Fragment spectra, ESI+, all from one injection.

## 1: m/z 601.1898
# m [4-15%]
109.0294 [C6H5O2+]	146.0623	147.0460	162.0571	177.0574	391.1029	408.1037
# s [15-50%]
105.0699 [C8H9+]	133.0649 [C9H9O+]	184.0495 [C10H9NaO2+•]	185.0577 [C10H10NaO2+]	193.0870 [C11H13O3+]	407.0944	410.1136
# vs [>50%]
161.0598 [C10H9O2+]	215.0681 [C11H12NaO3+]	409.1107	601.1893 [precursor]
-> C28H34NaO13+; most likely C28H34O13 as [M+Na]+. No structure assigned. tR 3.1 min.
Ranked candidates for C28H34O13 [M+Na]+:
COc1cc(C=CCOC2OC(COC(=O)C=Cc3cc(OC)c(O)c(OC)c3)C(O)C(O)C2O)cc(OC)c1O (in silico): 0.15
not listed: 0.85

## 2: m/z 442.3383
# w [<4%]
81.0343	81.0706	101.0970	118.0957	145.0296	178.0597	251.1889	304.3232	374.6687	378.9618
# m [4-15%]
115.0763 [C6H11O2+]	133.0663	176.1371	233.1783 [C15H23NO+•]	425.3176
# s [15-50%]
175.1352 [C12H17N+•]	177.0550
# vs [>50%]
117.0910 [C6H13O2+]
-> Ion formula C21H48NO8+; adduct and structure open. Class: Organooxygen compounds. tR 3.5 min.

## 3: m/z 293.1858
# w [<4%]
147.1210	233.1649
# m [4-15%]
121.0842	180.1019 [C10H14NO2+]	293.1850 [precursor]
# s [15-50%]
86.0965 [C5H12N+]	146.1176 [C7H16NO2+]
# vs [>50%]
120.0808 [C8H10N+]
-> C16H25N2O3+; most likely C16H24N2O3 as [M+H]+. No structure assigned. Class: Carboxylic acids and derivatives. tR 2.9 min.
Ranked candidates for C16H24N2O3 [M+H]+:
COC(=O)C(CC(C)C)NC(=O)C(N)Cc1ccccc1: 0.46
COC(=O)C(Cc1ccccc1)NC(=O)C(N)CC(C)C: 0.07
CCC(C)C(NC(=O)C(N)Cc1ccccc1)C(=O)OC (in silico): 0.03
not listed: 0.44

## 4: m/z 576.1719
# w [<4%]
85.0293	91.0542	133.0863	190.0531	299.0552	351.1081	395.0769	431.1054	447.3555
# m [4-15%]
89.0597 [C4H9O2+]	119.0492 [C8H7O+]	147.0441 [C9H7O2+]	162.0548 [C9H8NO2+]	176.0424	208.0693	413.0880 [C21H17O9+]
# s [15-50%]
175.0391 [C10H7O3+]
# vs [>50%]
207.0653 [C11H11O4+]
-> Ion formula C27H30NO13+; adduct and structure open. tR 3.0 min.

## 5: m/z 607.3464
# w [<4%]
109.0297	124.0402	127.0405	174.0575
# m [4-15%]
86.0973 [C5H12N+]	146.0600 [C9H8NO+]	147.0441 [C9H7O2+]	162.0552 [C9H8NO2+]	175.0410	177.0548 [C10H9O3+]	190.0529	207.0654	208.0644	315.1339
# s [15-50%]
316.1709
# vs [>50%]
315.1673
-> C32H48N4NaO6+; most likely C16H24N2O3 as [2M+Na]+. No structure assigned. Class: Carboxylic acids and derivatives. This ion alone may not settle the call. tR 2.8 min.

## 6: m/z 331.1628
# w [<4%]
85.0293 [C4H5O2+]	87.0560 [C3H7N2O+]	120.0817 [C8H10N+]	132.1021 [C6H14NO2+]	137.0436	168.0676	171.1509	172.1359	200.1869	268.0166
# m [4-15%]
136.0393 [C7H6NO2+]	147.0460	199.1807	201.1238	202.0864 [C12H12NO2+]
# s [15-50%]
86.0966 [C5H12N+]	173.1286 [C8H17N2O2+]
# vs [>50%]
331.1629 [precursor]
-> C16H24N2NaO4+; most likely C16H24N2O4 as [M+Na]+. No structure assigned. Class: Carboxylic acids and derivatives. This ion alone may not settle the call. tR 2.3 min.

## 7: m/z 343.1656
# w [<4%]
103.0541	119.0492	137.0790	147.0441	180.0737	283.1436
# m [4-15%]
121.0842	137.0598 [C8H9O2+]	197.1003	343.1661 [precursor]
# s [15-50%]
136.0758 [C8H10NO+]	179.0703 [C10H11O3+]
# vs [>50%]
120.0808 [C8H10N+]	196.0968 [C10H14NO3+]
-> C19H23N2O4+; most likely C19H22N2O4 as [M+H]+. No structure assigned. Class: Carboxylic acids and derivatives. tR 2.5 min.
Ranked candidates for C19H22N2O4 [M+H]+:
COC(=O)C(Cc1ccc(O)cc1)NC(=O)C(N)Cc1ccccc1 (in silico): 0.19
not listed: 0.81

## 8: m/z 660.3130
# w [<4%]
117.0336	130.0653	248.1277	305.1806	323.2168	485.2684	499.2628
# m [4-15%]
178.0581	233.1283 [C13H17N2O2+]	235.1160	304.2016 [C17H26N3O2+]	322.2120 [C17H28N3O3+]	484.2657 [C23H38N3O8+]	498.2602 [C27H36N3O6+]
# s [15-50%]
145.0285 [C9H5O2+]	234.1125 [C13H16NO3+]	660.3127 [precursor]
# vs [>50%]
177.0547 [C10H9O3+]
-> C33H46N3O11+; most likely C33H45N3O11 as [M+H]+. No structure assigned. tR 2.2 min.
Ranked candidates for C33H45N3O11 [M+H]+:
COc1cc(C=CC(=O)NCCCNCCCCNC(=O)C=Cc2ccc(OC3OC(CO)C(O)C(O)C3O)c(OC)c2)ccc1O (in silico): 0.06
COc1cc(C=CC(=O)NCCCCNCCCNC(=O)C=Cc2ccc(OC3OC(CO)C(O)C(O)C3O)c(OC)c2)ccc1O (in silico): 0.04
not listed: 0.90

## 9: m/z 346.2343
# w [<4%]
84.0453	202.1291	219.1162
# m [4-15%]
104.0528	120.0806 [C8H10N+]	128.1070 [C7H14NO+]	129.1021 [C6H13N2O+]	144.0808 [C10H10N+]	147.0467	157.1336 [C8H17N2O+]	164.0740	174.1320	202.0861
# s [15-50%]
86.0965 [C5H12N+]	101.0709 [C4H9N2O+]	146.1175 [C7H16NO2+]	201.1233 [C9H17N2O3+]
# vs [>50%]
173.1285 [C8H17N2O2+]
-> C16H32N3O5+; most likely C16H31N3O5 as [M+H]+. No structure assigned. tR 2.4 min.

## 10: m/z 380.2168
# w [<4%]
110.0723	145.0300	207.0707	293.1910
# m [4-15%]
87.0553 [C3H7N2O+]	121.0843	144.0809 [C10H10N+]	162.0916 [C10H12NO+]	180.1020 [C10H14NO2+]	183.1520	208.1163	235.1073 [C12H15N2O3+]
# s [15-50%]
86.0965 [C5H12N+]	146.1176 [C7H16NO2+]	173.1287 [C8H17N2O2+]	177.0548 [C10H9O3+]
# vs [>50%]
120.0808 [C8H10N+]	207.1129 [C11H15N2O2+]
-> C19H30N3O5+; most likely C19H29N3O5 as [M+H]+. No structure assigned. tR 2.9 min.
Ranked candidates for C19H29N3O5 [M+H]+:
COC(=O)C(CC(C)C)NC(=O)C(Cc1ccccc1)NC(=O)C(N)CO (in silico): 0.14
CCC(C)C(NC(=O)C(Cc1ccccc1)NC(=O)C(N)CO)C(=O)OC (in silico): 0.09
not listed: 0.77

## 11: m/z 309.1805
# w [<4%]
91.0542 [C7H7+]	123.1179	144.1019 [C7H14NO2+]	147.1227	156.1038	249.1595 [C14H21N2O2+ (loss of C2H4O2)]
# m [4-15%]
119.0492 [C8H7O+]	137.0791	147.0441 [C9H7O2+]	257.0809	309.1833 [precursor]
# s [15-50%]
86.0965 [C5H12N+]	146.1175 [C7H16NO2+]
# vs [>50%]
136.0757 [C8H10NO+]
-> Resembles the [M+H]+ spectrum of H-Tyr-Leu-OH (CC(C)CC(NC(=O)C(N)Cc1ccc(O)cc1)C(=O)O, m/z 295.1652); the precursor differs by +CH2. Likely C16H24N2O4, observed as [M+H]+. Likely change: one more CH2 (methylated form or homolog). The link is tentative. tR 2.4 min.

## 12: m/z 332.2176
# w [<4%]
87.1006	147.1215	164.0741	188.1114
# m [4-15%]
87.0554 [C3H7N2O+]	114.0914 [C6H12NO+]	132.1019 [C6H14NO2+]	160.1165	162.0549 [C9H8NO2+]	201.1231 [C9H17N2O3+]
# s [15-50%]
86.0965 [C5H12N+]	146.1176 [C7H16NO2+]	173.1285 [C8H17N2O2+]	187.1078 [C8H15N2O3+]
# vs [>50%]
159.1129 [C7H15N2O2+]
-> C15H30N3O5+; most likely C15H29N3O5 as [M+H]+. No structure assigned. tR 2.4 min.

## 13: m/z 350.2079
# w [<4%]
85.0293	86.0975	109.0296	121.0856	127.0407	132.1039	147.0456
# m [4-15%]
97.0287 [C5H5O2+]	171.1130 [C8H15N2O2+]	181.1051	191.1189 [C11H15N2O+]	208.0608 [C10H10NO4+]	310.0894
# s [15-50%]
120.0808 [C8H10N+]	143.1180 [C7H15N2O+]	180.1019 [C10H14NO2+]	190.0498 [C10H8NO3+]
# vs [>50%]
162.0550 [C9H8NO2+]
-> C18H28N3O4+; most likely C18H27N3O4 as [M+H]+. No structure assigned. tR 2.6 min.
Ranked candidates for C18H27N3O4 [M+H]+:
COC(=O)C(Cc1ccccc1)NC(=O)C(NC(=O)C(C)N)C(C)C (in silico): 0.14
not listed: 0.86

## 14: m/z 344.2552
# w [<4%]
87.0563	87.1007	214.1662
# m [4-15%]
147.1211	172.1530	186.1686	200.1507	201.1236 [C9H17N2O3+]	231.1739 [C16H23O+]	245.1865 [C12H25N2O3+ (loss of C5H9NO)]
# s [15-50%]
132.1020 [C6H14NO2+]	173.1286 [C8H17N2O2+]	199.1441 [C10H19N2O2+]	213.1601 [C11H21N2O2+]
# vs [>50%]
86.0966 [C5H12N+]	146.1176 [C7H16NO2+]	171.1493 [C9H19N2O+]	185.1649 [C10H21N2O+]
-> C17H34N3O4+; most likely C17H33N3O4 as [M+H]+. No structure assigned. Class: Polypeptides. tR 2.7 min.

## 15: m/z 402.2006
# w [<4%]
110.0720 [C5H8N3+]	120.0820 [C8H10N+]	124.0406	145.0297	147.0459	167.0719	177.0577 [C13H7N+•]	207.0673	213.1632 [C16H21+]	229.0993	316.1762	373.2014
# m [4-15%]
86.0965 [C5H12N+]	146.1176 [C7H16NO2+]	185.1652 [C10H21N2O+]	315.1670 [C16H24N2NaO3+ (loss of C3H5NO2)]
# s [15-50%]
372.1897 [C18H27N3NaO4+ (loss of CH2O)]
# vs [>50%]
402.2002 [precursor]
-> C19H29N3NaO5+; most likely C19H29N3O5 as [M+Na]+. No structure assigned. This ion alone may not settle the call. tR 2.9 min.

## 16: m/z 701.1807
# w [<4%]
109.0293	127.0401	207.0676	208.0635 [C7H14NO4S+]	374.0910	438.2465	478.1412
# m [4-15%]
140.0699 [C7H10NO2+]	147.0461 [C6H8FO3+]	190.0533	202.1098	204.1059 [C9H18NO2S+]	376.1032	521.1577	538.1537
# s [15-50%]
162.0576 [C6H12NO2S+]	520.1412
# vs [>50%]
701.1810 [precursor]
-> Level 4: C30H35F2N2O13S+. tR 2.4 min.

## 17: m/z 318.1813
# w [<4%]
127.0866	161.0792
# m [4-15%]
132.0808 [C9H10N+]	146.0601 [C9H8NO+]	159.0918 [C10H11N2+]	220.1163	318.1812 [precursor]
# s [15-50%]
160.0758 [C10H10NO+]	203.0896
# vs [>50%]
202.0862 [C12H12NO2+]	219.1130 [C12H15N2O2+ (loss of C5H9NO)]
-> C17H24N3O3+; most likely C17H23N3O3 as [M+H]+. No structure assigned. Class: Carboxylic acids and derivatives. tR 2.7 min.
Ranked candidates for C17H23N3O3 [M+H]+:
COC(=O)C(Cc1c[nH]c2ccccc12)NC(=O)C(N)C(C)C (in silico): 0.20
not listed: 0.80

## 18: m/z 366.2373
# w [<4%]
85.0289 [C4H5O2+]	86.0971 [C5H12N+]	90.9772	110.0727	120.0824	127.0399 [C6H7O3+]	140.0700 [C7H10NO2+]	147.0461	162.0566	221.0944	264.0213	266.0367	282.0326	320.1967	320.2367
# m [4-15%]
281.1828 [C13H26N2NaO3+ (loss of C4H7NO)]	338.2043 [C15H29N3NaO4+ (loss of C2H4)]
# vs [>50%]
366.2365 [precursor]
-> C17H33N3NaO4+; most likely C17H33N3O4 as [M+Na]+. No structure assigned. Class: Polypeptides. This ion alone may not settle the call. tR 2.7 min.

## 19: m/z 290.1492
# m [4-15%]
84.0446 [C4H6NO+]	84.9598	86.0974 [C5H12N+]	126.0549 [C6H8NO2+]	132.0130	145.0842	157.0655 [C11H9O+]	160.0953	171.0638	185.0623	231.1168	274.1265
# s [15-50%]
102.0549 [C4H8NO2+]	132.0808 [C9H10N+]	144.0808 [C10H10N+]	170.0602 [C11H8NO+]
# vs [>50%]
159.0918 [C10H11N2+]	273.1230 [C15H17N2O3+ (loss of NH3)]
-> C15H20N3O3+; most likely C15H19N3O3 as [M+H]+. No structure assigned. Class: Carboxylic acids and derivatives. tR 2.2 min.
Ranked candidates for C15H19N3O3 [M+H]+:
CC(C)(NC(=O)C(N)Cc1c[nH]c2ccccc12)C(=O)O: 0.21
COC(=O)C(C)NC(=O)C(N)Cc1c[nH]c2ccccc12: 0.07
not listed: 0.72

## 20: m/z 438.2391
# m [4-15%]
119.0490 [C8H7O+]	148.0473	203.1178 [C12H15N2O+]	205.1053	218.1177 [C13H16NO2+]	221.1285 [C12H17N2O2+]	256.0604 [C14H10NO4+]	274.1910 [C16H24N3O+]	293.2046	421.2122 [C25H29N2O4+ (loss of NH3)]
# s [15-50%]
201.0545 [C12H9O3+]	275.1744 [C16H23N2O2+]	323.0911	422.1593
# vs [>50%]
147.0441 [C9H7O2+]	204.1020 [C12H14NO2+]	292.2014 [C16H26N3O2+]	438.2388 [precursor]
-> Ion formula C25H32N3O4+; adduct and structure open. tR 2.6 min.

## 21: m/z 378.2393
# w [<4%]
121.0654	163.0770	177.0571	219.1517
# m [4-15%]
86.0965 [C5H12N+]	121.0858	130.0876	147.0441 [C9H7O2+]	172.1528	173.1313 [C13H17+]	181.1079	200.1501	229.1228 [C15H17O2+]	279.1755
# s [15-50%]
199.1442 [C10H19N2O2+]
# vs [>50%]
120.0808 [C8H10N+]	171.1492 [C9H19N2O+]	180.1019 [C10H14NO2+]
-> C20H32N3O4+; most likely C20H31N3O4 as [M+H]+. No structure assigned. Class: Polypeptides. tR 2.9 min.
Ranked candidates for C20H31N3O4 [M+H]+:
COC(=O)C(Cc1ccccc1)NC(=O)C(NC(=O)C(N)C(C)C)C(C)C (in silico): 0.21
not listed: 0.79

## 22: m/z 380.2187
# w [<4%]
85.0286	157.1338	166.0863	196.0970	216.1420
# m [4-15%]
101.0710 [C4H9N2O+]	120.0809 [C8H10N+]	142.1228 [C8H16NO+]	143.1175 [C7H15N2O+]	147.0441 [C9H7O2+]	188.1476
# s [15-50%]
86.0965 [C5H12N+]	215.1393 [C10H19N2O3+]
# vs [>50%]
187.1441 [C9H19N2O2+]
-> C19H30N3O5+; most likely C19H29N3O5 as [M+H]+. No structure assigned. Class: Polypeptides. tR 2.4 min.
Ranked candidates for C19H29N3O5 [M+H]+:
Thr-Ile-Phe, CCC(C)C(NC(=O)C(N)C(C)O)C(=O)NC(Cc1ccccc1)C(=O)O: 0.44
Thr-Leu-Phe, CC(C)CC(NC(=O)C(N)C(C)O)C(=O)NC(Cc1ccccc1)C(=O)O: 0.07
not listed: 0.49

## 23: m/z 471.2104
# w [<4%]
91.0540	117.0331	231.1372	248.1285	296.1674
# m [4-15%]
119.0492 [C8H7O+]	147.0442 [C9H7O2+]	176.0427	178.0580	208.0684	266.1577	298.1518
# s [15-50%]
145.0284 [C9H5O2+]	175.0390 [C10H7O3+]	265.1544 [C14H21N2O3+]	295.1646 [C15H23N2O4+]
# vs [>50%]
177.0547 [C10H9O3+]	207.0653 [C11H11O4+]
-> C25H31N2O7+; most likely C25H30N2O7 as [M+H]+. No structure assigned. tR 3.2 min.
Ranked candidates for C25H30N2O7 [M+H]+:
COc1cc(C=CC(=O)NCCCCNC(=O)C=Cc2cc(OC)c(O)c(OC)c2)ccc1O (in silico): 0.16
COc1cc(C=CC(=O)N(CCCCN)C(=O)C=Cc2cc(OC)c(O)c(OC)c2)ccc1O (in silico): 0.03
not listed: 0.81

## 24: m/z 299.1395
# w [<4%]
81.0707 [C6H9+]	84.0817 [C5H10N+]	89.0603	109.0297	110.0720	123.1181	140.0723	146.1187	147.0453	156.0783	159.0666	202.1102
# m [4-15%]
86.0965 [C5H12N+]	102.0915 [C5H12NO+]	143.1178 [C7H15N2O+]	193.1387
# s [15-50%]
130.0863 [C6H12NO2+]
# vs [>50%]
299.1393 [precursor]
-> C12H24N2NaO3S+; most likely C12H24N2O3S as [M+Na]+. No structure assigned. Class: Carboxylic acids and derivatives. This ion alone may not settle the call. tR 2.3 min.

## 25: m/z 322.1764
# w [<4%]
129.1033	130.0666	136.0772	147.0455	177.0562
# m [4-15%]
86.0965 [C5H12N+]	100.1130 [C6H14N+]	121.0842	143.0819 [C6H11N2O2+]	181.1055	251.1390 [C13H19N2O3+ (loss of C3H5NO)]	322.1749 [precursor]
# s [15-50%]
115.0867 [C5H11N2O+]
# vs [>50%]
120.0808 [C8H10N+]	180.1020 [C10H14NO2+]
-> C16H24N3O4+; most likely C16H23N3O4 as [M+H]+. No structure assigned. tR 2.2 min.
Ranked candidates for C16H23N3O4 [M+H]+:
COC(=O)C(Cc1ccccc1)NC(=O)C(C)NC(=O)C(C)N (in silico): 0.21
not listed: 0.79

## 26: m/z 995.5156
# w [<4%]
147.0461
# m [4-15%]
109.0292 [C6H5O2+]	178.0604	190.0526	208.0627 [C11H6N5+]	235.1199 [C11H15N4O2+]	251.1425 [C18H19O+]	304.2055 [C22H26N+]	305.1900 [C22H25O+]	323.2198	500.2672
# s [15-50%]
145.0287 [C9H5O2+]	162.0550 [C9H8NO2+]	499.2612
# vs [>50%]
177.0548 [C10H9O3+]	234.1125 [C13H16NO3+]	322.2125 [C17H28N3O3+]	498.2594
-> Ion formula C54H71N6O12+; adduct and structure open. tR 2.6 min.

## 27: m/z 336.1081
# w [<4%]
81.0342	177.0565
# m [4-15%]
97.0295 [C5H5O2+]	109.0296 [C6H5O2+]	127.0404	147.0632	192.0654 [C10H10NO3+]
# s [15-50%]
174.0550 [C10H8NO2+]
# vs [>50%]
146.0601 [C9H8NO+]
-> Ion formula C16H18NO7+; adduct and structure open. tR 3.3 min.
Ranked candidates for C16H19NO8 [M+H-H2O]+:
2-oxindole-3-acetyl-glucose, O=C(CC1C(=O)Nc2ccccc21)OC1OC(CO)C(O)C(O)C1O: 0.08
O=C(CC1C(=O)Nc2ccccc21)OCC1OC(O)C(O)C(O)C1O (in silico): 0.05
not listed: 0.87

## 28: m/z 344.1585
# w [<4%]
84.0814 [C5H10N+]	101.0721 [C4H9N2O+]	119.0504 [C8H7O+]	133.0870	165.0924	170.0944 [C10H13NNa+]	177.0560	181.1353	182.0290	186.0239	227.1793
# m [4-15%]
130.0880	147.0441 [C9H7O2+]	187.1442 [C9H19N2O2+]	199.1810	215.1393
# s [15-50%]
86.0966 [C5H12N+]
# vs [>50%]
344.1582 [precursor]
-> C16H23N3NaO4+; most likely C16H23N3O4 as [M+Na]+. No structure assigned. This ion alone may not settle the call. tR 2.2 min.

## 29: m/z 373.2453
# m [4-15%]
84.0445 [C4H6NO+]	85.0286 [C4H5O2+]	105.0183 [C3H5O4+]	127.0390 [C6H7O3+]	138.0914 [C8H12NO+]	147.1213	155.1180 [C8H15N2O+]	183.1333	228.1342 [C10H18N3O3+]
# s [15-50%]
83.0605 [C4H7N2+]	91.0543 [C7H7+]	200.1393 [C9H18N3O2+]	210.1239 [C10H16N3O2+]	355.2343 [C17H31N4O4+ (loss of H2O)]
# vs [>50%]
86.0965 [C5H12N+]	146.1176 [C7H16NO2+]	182.1289 [C9H16N3O+]	183.1130 [C9H15N2O2+]
-> C17H33N4O5+; most likely C17H32N4O5 as [M+H]+. No structure assigned. Class: Polypeptides. tR 2.3 min.

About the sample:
Source: Zea mays
Mass spectrometer: Q-Exactive
Preparation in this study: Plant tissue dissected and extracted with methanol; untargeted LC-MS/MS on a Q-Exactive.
Material: corn plant tissue
Treatment: untreated control
Extract: methanol
Project: Corn-Bacillus Interaction V
MassIVE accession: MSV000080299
